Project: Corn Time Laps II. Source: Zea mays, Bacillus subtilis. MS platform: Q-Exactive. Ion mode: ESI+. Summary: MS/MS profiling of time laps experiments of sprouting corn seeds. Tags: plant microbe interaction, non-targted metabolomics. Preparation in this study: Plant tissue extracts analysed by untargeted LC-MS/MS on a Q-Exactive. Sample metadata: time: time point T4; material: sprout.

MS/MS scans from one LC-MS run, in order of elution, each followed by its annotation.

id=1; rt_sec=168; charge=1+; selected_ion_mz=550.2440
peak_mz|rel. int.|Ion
76.0218|42|C2H6NS+
81.0337|13|C5H5O+
81.0701|1|
83.0857|8|C6H11+
84.0446|5|C4H6NO+
91.0543|1|
95.0491|5|C6H7O+
105.0698|1|
111.0806|4|C7H11O+
116.0166|11|C4H6NOS+
130.0498|10|C5H8NO3+
142.0322|3|
144.0114|10|C5H6NO2S+
147.1173|1|
157.1014|4|
162.0221|60|C5H8NO3S+
170.0268|2|
175.1119|6|C12H15O+
179.0486|100|
187.0545|2|
193.1225|35|C12H17O2+
215.0491|3|
225.1485|13|C13H21O3+
233.0592|27|
245.0596|4|
291.0648|3|
308.0903|69|C10H18N3O6S+
447.3488|1|
$$$$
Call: C23H40N3O10S+; most likely C23H39N3O10S as [M+H]+. No structure assigned.

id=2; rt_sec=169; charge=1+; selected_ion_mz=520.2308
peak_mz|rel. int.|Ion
76.0218|11|C2H6NS+
81.0700|4|C6H9+
116.0164|8|C4H6NOS+
130.0501|4|
133.1011|4|
144.0117|9|C5H6NO2S+
149.1325|7|C11H17+
151.1118|5|C10H15O+
159.1167|3|
162.0221|24|C5H8NO3S+
177.1271|6|C12H17O+
179.0486|17|
195.1382|10|C12H19O2+
207.0650|10|C11H11O4+
212.1644|6|C12H22NO2+
233.0594|4|
252.1407|11|C14H22NOS+
253.1247|4|
270.1478|19|
270.1747|4|
288.1628|17|C14H26NO3S+
312.1258|4|C15H22NO4S+
327.1719|3|
355.1680|5|C17H27N2O4S+ (C5H11NO5 lost)
373.1796|100|C17H29N2O5S+ (C5H9NO4 lost)
391.1905|3|
445.1992|4|C20H33N2O7S+ (C2H5NO2 lost)
520.2328|6|C22H38N3O9S+ precursor
$$$$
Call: C22H38N3O9S+; most likely C22H37N3O9S as [M+H]+. No structure assigned.

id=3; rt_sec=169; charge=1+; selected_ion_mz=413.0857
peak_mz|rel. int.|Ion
105.0124|5|
122.0961|9|
221.0818|53|
287.0555|24|C15H11O6+ (C6H6O3 lost)
299.0544|100|C16H11O6+ (C5H6O3 lost)
310.9453|6|
311.0571|17|
313.0697|11|C17H13O6+ (C4H4O3 lost)
323.0539|24|C18H11O6+ (C3H6O3 lost)
325.0708|24|C18H13O6+ (C3H4O3 lost)
327.0508|6|C17H11O7+ (C4H6O2 lost)
327.0863|6|C18H15O6+ (C3H2O3 lost)
329.0637|35|
339.0519|14|
339.0871|32|C19H15O6+ (C2H2O3 lost)
367.0813|26|C20H15O7+ (CH2O2 lost)
369.0607|9|C19H13O8+ (C2H4O lost)
372.2076|5|
395.0767|78|C21H15O8+ (H2O lost)
413.0873|48|C21H17O9+ precursor
$$$$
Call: Ion formula C21H17O9+; adduct and structure open.

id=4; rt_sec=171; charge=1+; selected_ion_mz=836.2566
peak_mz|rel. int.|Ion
81.0337|2|
109.0277|1|
119.0491|4|C8H7O+
121.0285|17|C7H5O2+
145.0284|5|C9H5O2+
147.0438|6|C9H7O2+
151.0393|2|
175.0390|19|C10H7O3+
177.0547|21|C10H9O3+
207.0654|100|C11H11O4+
234.1123|5|C13H16NO3+
265.0706|5|C13H13O6+
351.1087|7|C17H19O8+
369.1190|6|C17H21O9+
388.1306|1|
608.4122|1|
$$$$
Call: C38H46NO20+; most likely C38H42O20 as [M+NH4]+. No structure assigned.
Structure candidates for C38H42O20 [M+NH4]+, most likely first: COc1cc(C=CC(=O)OCC2OC(OCC3OC(OC4=Cc5c(O)cc(O)cc5OC4c4ccc(O)c(O)c4)C(O)C(O)C3O)C(O)C(O)C2O)cc(OC)c1O (0.07); COc1cc(C=CC(=O)OC2C(COC3OC(CO)C(O)C(O)C3O)OC(OC3=Cc4c(O)cc(O)cc4OC3c3ccc(O)c(O)c3)C(O)C2O)cc(OC)c1O (0.05); other (0.88)

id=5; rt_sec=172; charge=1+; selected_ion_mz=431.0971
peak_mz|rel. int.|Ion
283.0600|1|
287.0547|15|C15H11O6+ (C6H8O4 lost)
297.0756|7|C17H13O5+ (C4H6O5 lost)
299.0546|100|C16H11O6+ (C5H8O4 lost)
300.0623|3|
310.0468|2|
311.0546|13|C17H11O6+ (C4H8O4 lost)
313.0698|14|C17H13O6+ (C4H6O4 lost)
323.0548|17|C18H11O6+ (C3H8O4 lost)
325.0355|2|
325.0703|26|C18H13O6+ (C3H6O4 lost)
327.0502|12|C17H11O7+ (C4H8O3 lost)
327.0869|2|
328.0581|1|
329.0655|25|C17H13O7+ (C4H6O3 lost)
339.0497|8|C18H11O7+ (C3H8O3 lost)
339.0871|21|C19H15O6+ (C2H4O4 lost)
341.0673|4|
349.0704|8|C20H13O6+ (CH6O4 lost)
351.0498|6|C19H11O7+ (C2H8O3 lost)
353.0656|14|C19H13O7+ (C2H6O3 lost)
367.0817|32|C20H15O7+ (CH2O2 + H2O lost)
369.0608|7|C19H13O8+ (C2H6O2 lost)
377.0660|6|C21H13O7+ (3 H2O lost)
385.0916|5|C20H17O8+ (CH2O2 lost)
395.0766|46|C21H15O8+ (2 H2O lost)
413.0869|35|C21H17O9+ (H2O lost)
431.0960|4|C21H19O10+ precursor
$$$$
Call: Ion formula C21H19O10+; adduct and structure open.

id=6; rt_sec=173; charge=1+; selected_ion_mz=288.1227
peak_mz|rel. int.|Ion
108.0570|8|
118.0652|2|
119.0730|17|C8H9N+•
123.0440|13|C7H7O2+ (C9H11NO2 lost)
165.0701|1|
169.0646|1|
186.0677|1|
194.0728|4|
197.0962|3|
201.0911|2|
211.0758|1|
225.0913|26|C15H13O2+ (CH5NO2 lost)
229.0861|100|C14H13O3+ (C2H5NO lost)
242.1177|34|C15H16NO2+ (CH2O2 lost)
253.0854|1|
271.0963|40|C16H15O4+ (NH3 lost)
288.1223|3|C16H18NO4+ precursor
$$$$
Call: Ion formula C16H18NO4+; adduct and structure open.

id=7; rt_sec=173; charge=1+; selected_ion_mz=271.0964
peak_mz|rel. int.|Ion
95.0494|3|
108.0569|12|C7H8O+•
123.0440|4|C7H7O2+ (C9H8O2 lost)
214.9545|3|
225.0911|5|C15H13O2+ (CH2O2 lost)
229.0859|100|C14H13O3+ (C2H2O lost)
271.1001|6|
$$$$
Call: Ion formula C16H15O4+; adduct and structure open.

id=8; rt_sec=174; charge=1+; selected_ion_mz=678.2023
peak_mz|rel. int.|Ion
85.0285|13|C4H5O2+
102.0548|8|C4H8NO2+
142.0862|7|C7H12NO2+
170.0817|7|C8H12NO3+
174.0762|65|C7H12NO4+
246.0974|14|C10H16NO6+
287.0543|15|C15H11O6+
299.0545|100|C16H11O6+
311.0540|7|C17H11O6+
313.0693|17|
327.0499|38|C17H11O7+
329.0655|76|C17H13O7+
339.0504|65|C18H11O7+
341.0659|40|C18H13O7+
345.0611|7|C17H13O8+
357.0602|8|C18H13O8+
359.0763|31|C18H15O8+
367.0826|10|C20H15O7+
395.0758|8|C21H15O8+
413.0863|8|C21H17O9+
434.1292|7|C17H24NO12+
452.0867|14|
454.1154|8|C23H20NO9+
470.1069|6|C23H20NO10+
478.1137|8|
496.1241|66|C25H22NO10+ (C6H14O6 lost)
514.1355|16|C25H24NO11+ (C6H12O5 lost)
532.1448|70|C25H26NO12+ (C6H10O4 lost)
$$$$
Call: C31H36NO16+; most likely C31H35NO16 as [M+H]+. No structure assigned.
